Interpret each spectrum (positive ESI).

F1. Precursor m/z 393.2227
strong (>30%): 150.0902 [C9H12NO+] 216.1241 [C10H18NO4+] 230.1390 [C11H20NO4+] 309.1820 [C16H25N2O4+ loss of CH8O4] 339.1935 [C17H27N2O5+ loss of 3 H2O]
medium (5-30%): 72.0811 [C4H10N+] 85.0298 [C4H5O2+] 98.0941 105.0346 [C7H5O+] 142.0523 149.0587 [C9H9O2+] 154.0831 161.0698 [C9H9N2O+] 164.1060 [C10H14NO+] 168.1048 180.1012 [C10H14NO2+] 182.1169 [C10H16NO2+] 198.1131 [C10H16NO3+] 210.1156 212.1291 [C11H18NO3+] 213.1295 217.1257 231.1364 231.1705 [C11H23N2O3+] 233.0764 [C8H13N2O6+] 242.1017 248.1500 [C11H22NO5+] 258.1323 [C12H20NO5+] 303.0766 307.1703 310.1866 311.2000 355.1826 357.2041 [C17H29N2O6+ loss of 2 H2O] 375.2151 [C17H31N2O7+ loss of H2O]
Interpretation: Ion C17H33N2O8+, likely [M+H]+ of C17H32N2O8; structure open. Class: Carboxylic acids and derivatives. Estimated probability 0.96. Retention time: 1.3 min.

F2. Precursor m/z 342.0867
strong (>30%): 105.0349 149.0616
medium (5-30%): 95.0503 [C6H7O+] 106.0388 150.9849 163.0777 168.9980 195.0124 212.9874 239.0025 283.0289
weak (<5%): 77.0399 150.0649 151.9884 153.9952 164.0807 164.9965 177.0024 194.9762 200.9866 204.9709 215.0246 220.9903 226.9923 230.9978 237.0060 240.0043 257.0177 265.0110 284.0293 285.0323
Interpretation: C15H15F3N3OS+ fits the precursor and fragments; [M+H]+ of C15H14F3N3OS. Structure not assigned. Retention time: 6.0 min.

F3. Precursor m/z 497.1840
strong (>30%): 497.1841
medium (5-30%): 233.0808 261.1118 381.0981 [C19H18NaO7+] 382.1021
weak (<5%): 179.0038 215.0249 234.0856 337.1129 340.0647
Interpretation: Ion C25H30NaO9+, likely [M+Na]+ of C25H30O9; structure open. Class: Benzene and substituted derivatives. Estimated probability 0.91. Retention time: 5.7 min.

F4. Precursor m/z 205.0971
strong (>30%): 118.0648 [C8H8N+ (*c1c[nH]c2ccccc12)] 132.0805 [C9H10N+ (*Cc1c[nH]c2ccccc12)] 143.0727 144.0806 [C10H10N+ loss of CH3NO2] 146.0601 [C9H8NO+ loss of C2H5NO]
medium (5-30%): 91.0552 [C7H7+] 115.0536 [C9H7+ loss of C2H6N2O2] 117.0604 119.0663 130.0652 [C9H8N+ indolylmethyl (quinolinium)] 142.0644 [C10H8N+ loss of CH5NO2] 147.0638 159.0911 [C10H11N2+ tryptophan immonium] 170.0594 [C11H8NO+ loss of H2O + NH3] 188.0702 [C11H10NO2+ loss of NH3]
weak (<5%): 90.0468 105.0337 116.0569 128.0507 131.0715 132.0400 133.0852 145.0670 145.0824 155.0598 160.0758 171.0638 189.0755
Interpretation: Putatively Tryptophan (C11H12N2O2, [M+H]+): NC(Cc1c[nH]c2ccccc12)C(=O)O. Class: Organoheterocyclic compounds > Indoles and derivatives. Retention time: 0.9 min.

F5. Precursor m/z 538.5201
strong (>30%): 264.2679 [C18H34N+]
medium (5-30%): 236.2370 [C16H30N+] 252.2682 [C17H34N+] 265.2713 282.2781 [C18H36NO+]
weak (<5%): 121.0994 237.2411 253.2701 254.2488 256.2614 266.2725 283.2816 309.8162 318.7911 336.8015 337.8026 354.8128 363.7877 381.8006 408.7847 426.7969 444.8045 471.7961 489.8041 502.4951 520.5084 521.5136
Interpretation: Fragments are those of a ceramide. Mass fits Cer 18:1;O2/16:0, C34H67NO3, as [M+H]+. Retention time: 10.8 min.

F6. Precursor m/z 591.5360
strong (>30%): 135.1162 [C10H15+] 149.1325 [C11H17+] 247.2404 [C18H31+] 265.2513 [C18H33O+] 311.2935 [C20H39O2+]
medium (5-30%): 83.0853 [C6H11+] 95.0860 [C7H11+] 97.1014 [C7H13+] 109.1012 [C8H13+] 111.1164 [C8H15+] 121.1008 [C9H13+] 123.1163 [C9H15+] 125.0955 [C8H13O+] 125.1328 [C9H17+] 139.1102 [C9H15O+] 151.1473 [C11H19+] 153.1271 [C10H17O+] 163.1499 165.1623 [C12H21+] 167.1422 [C11H19O+] 177.1628 [C13H21+] 191.1775 [C14H23+] 195.1720 [C13H23O+] 205.1949 [C15H25+] 236.2363 245.2253 [C18H29+] 248.2454 266.2595 312.2970
weak (<5%): 97.0650 [C6H9O+] 111.0804 [C7H11O+] 136.1193 137.1329 [C10H17+] 209.1901 [C14H25O+] 250.2495 589.4290
Interpretation: Composition C38H71O4+; not identified further. Estimated probability 0.94. Retention time: 11.0 min.

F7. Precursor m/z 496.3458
strong (>30%): 184.0754 [C12H10NO+]
medium (5-30%): 86.0982 [C5H12N+] 104.1083 [C5H14NO+] 125.0007 [C2H6O4P+] 185.0788 496.3463
weak (<5%): 184.0348 186.0793 215.0261 258.1153 313.2807 314.2782 478.3345
Interpretation: Composition C24H51NO7P+; not identified further. Class: Glycerophospholipids. Estimated probability 0.99. Retention time: 6.5 min.

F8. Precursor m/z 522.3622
strong (>30%): 184.0755 [C12H10NO+]
medium (5-30%): 86.0978 [C5H12N+] 104.1078 [C5H14NO+] 339.2944 522.3622
weak (<5%): 105.1113 125.0009 [C2H6O4P+] 155.0159 185.0802 258.1150 337.1122 369.2011 504.3607
Interpretation: Composition C26H53NO7P+; not identified further. Class: Glycerophospholipids. Estimated probability 1.00. Retention time: 6.7 min.

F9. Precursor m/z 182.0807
strong (>30%): 91.0544 [C7H7+ benzyl/tropylium] 95.0492 [C6H7O+ (*c1ccc(O)cc1)] 119.0487 [C8H7O+ loss of CH5NO2] 123.0448 [C7H7O2+ loss of C2H5NO] 136.0760 [C8H10NO+ tyrosine immonium]
medium (5-30%): 65.0413 77.0384 [C6H5+ phenyl] 92.0570 96.0528 103.0546 [C8H7+ loss of CH5NO3] 105.0439 107.0493 [C7H7O+ hydroxybenzyl] 113.9640 118.0666 [C8H8N+ loss of CH2O2 + H2O] 137.0774 147.0431 [C9H7O2+ loss of H2O + NH3] 168.0269
weak (<5%): 97.9691 108.0511 109.0665 [C7H9O+ (*Cc1ccc(O)cc1)] 117.0557 [C5H9O3+ loss of C4H3N] 135.0670 140.0451
Interpretation: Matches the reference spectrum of Tyrosine. Formula C9H11NO3, ion [M+H]+, structure NC(Cc1ccc(O)cc1)C(=O)O. Compound class: Organic acids and derivatives > Carboxylic acids and derivatives. Retention time: 0.4 min.

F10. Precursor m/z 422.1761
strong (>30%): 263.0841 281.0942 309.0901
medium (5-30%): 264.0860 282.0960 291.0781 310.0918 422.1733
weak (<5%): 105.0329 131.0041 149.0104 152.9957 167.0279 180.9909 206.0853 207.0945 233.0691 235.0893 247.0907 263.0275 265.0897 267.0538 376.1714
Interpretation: Ion C23H24N3O5+, likely [M+H]+ of C23H23N3O5; structure open. Class: Harmala alkaloids. Estimated probability 0.90. Retention time: 5.4 min.
Chance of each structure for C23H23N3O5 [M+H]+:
  CC(C)CC(NC(=O)c1cc2c([nH]c3ccccc32)c(-c2ccc(CO)o2)n1)C(=O)O (in silico): 0.11
  CCC(C)C(NC(=O)c1cc2c([nH]c3ccccc32)c(-c2ccc(CO)o2)n1)C(=O)O (in silico): 0.08
  not listed: 0.81

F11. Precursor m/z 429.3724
strong (>30%): 165.0906 [C10H13O2+]
medium (5-30%): 149.0961 [C10H13O+] 163.1112 [C11H15O+] 166.0942 175.1115 [C12H15O+] 177.0907 [C11H13O2+] 191.1053 [C12H15O2+] 205.1208 [C13H17O2+] 219.1369 [C14H19O2+] 233.1529 [C15H21O2+] 429.3719 [C29H49O2+ precursor]
weak (<5%): 81.0702 95.0855 135.0812 137.0956 139.0752 145.1003 150.0995 151.0725 159.1159 164.1150 177.1280 [C12H17O+] 178.0943 179.1059 189.1263 190.0980 192.1091 201.1269 203.1059 203.1421 206.1248 220.1394 247.1691 303.2325 317.2469 411.3613
Interpretation: Composition C29H49O2+; not identified further. Class: Prenol lipids. Estimated probability 0.99. Retention time: 10.1 min.
Chance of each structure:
  Cc1c(C)c2c(c(C)c1O)C=CC(C)(CCCC(C)CCCC(C)CCCC(C)C)O2 as [M+H]+: 0.12
  Tocopherylquinone, CC1=C(C)C(=O)C(CCC(C)(O)CCCC(C)CCCC(C)CCCC(C)C)=C(C)C1=O as [M+H-H2O]+: 0.09
  Cc1c(C)c2c(c(C)c1O)CCC(C)(CCCC(C)CCCC(C)CCCC(C)(C)O)O2 as [M+H-H2O]+: 0.04
  13-hydroxy-alpha-tocopherol, Cc1c(C)c2c(c(C)c1O)CCC(C)(CCCC(C)CCCC(C)CCCC(C)CO)O2 as [M+H-H2O]+: 0.03
  not listed: 0.72

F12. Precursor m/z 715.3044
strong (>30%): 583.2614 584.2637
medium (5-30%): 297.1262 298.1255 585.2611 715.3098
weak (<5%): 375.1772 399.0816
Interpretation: Ion C38H43N4O10+, likely [M+H]+ of C38H42N4O10; structure open. Class: Tetrapyrroles and derivatives. Estimated probability 0.96. Retention time: 5.0 min.

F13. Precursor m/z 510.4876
strong (>30%): 236.2364 [C16H30N+] 264.2676 [C18H34N+]
medium (5-30%): 237.2399 252.2668 [C17H34N+] 254.2481 [C16H32NO+] 265.2713 282.2792 [C18H36NO+]
weak (<5%): 82.0677 95.0871 109.1000 208.2051 224.2376 [C15H30N+] 225.2412 228.2365 253.2718 256.2592 266.2740 283.2819 462.4687 474.4615 492.4785 493.4845
Interpretation: Level 3: Cer 32:1;O2 | C32H63NO3 | [M+H]+. Only the total of carbons and double bonds is known. Retention time: 10.3 min.

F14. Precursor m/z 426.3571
strong (>30%): 85.0289 [C4H5O2+] 426.3597 [C25H48NO4+ precursor]
medium (5-30%): 95.0875 144.1009 [C7H14NO2+] 152.9959 367.2846 [C22H39O4+ loss of C3H9N]
weak (<5%): 83.0859 85.1009 86.0340 97.1011 105.0316 107.0844 135.1184 [C10H15+] 149.1312 153.1304 180.9904 207.0565 215.0200 247.2346 251.0844 265.2495 277.0902 337.1711
Interpretation: Level 3: CAR 18:1 | C25H47NO4 | [M+H]+. Retention time: 7.3 min.

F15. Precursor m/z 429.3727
strong (>30%): 165.0905 [C10H13O2+]
medium (5-30%): 149.0958 [C10H13O+] 163.1114 [C11H15O+] 164.0827 166.0940 177.0902 [C11H13O2+] 191.1060 [C12H15O2+] 205.1215 [C13H17O2+] 219.1372 [C14H19O2+] 429.3716 [C29H49O2+ precursor]
weak (<5%): 95.0861 107.0857 109.1011 121.0646 135.0802 136.0878 137.0950 139.0745 151.0749 159.1165 173.1326 175.1115 177.1273 178.0937 179.1057 187.1104 189.1269 192.1100 201.1275 206.1248 215.1409 233.1538 247.1681 261.1837 289.2139 303.2310
Interpretation: Ion C29H49O2+, likely [M+H]+ of C29H48O2; structure open. Class: Prenol lipids. Estimated probability 0.74. Retention time: 10.6 min.
Chance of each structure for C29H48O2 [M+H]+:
  C=C(C)CCCC(C)CCCC(C)CCCC1(C)CCc2c(C)c(O)c(C)c(C)c2O1: 0.30
  C=C(C)C(CCC(C)CCCC(C)C)CCC1(C)CCc2c(C)c(O)c(C)c(C)c2O1: 0.03
  not listed: 0.67

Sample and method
Species: Homo sapiens
Instrument: maXis
Preparation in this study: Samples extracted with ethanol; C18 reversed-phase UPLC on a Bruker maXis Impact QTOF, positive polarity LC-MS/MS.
Method: C18 RP-UPLC maXis Impact positive mode
Clinical group: healthy late preterm infant
Material: feces
Keywords: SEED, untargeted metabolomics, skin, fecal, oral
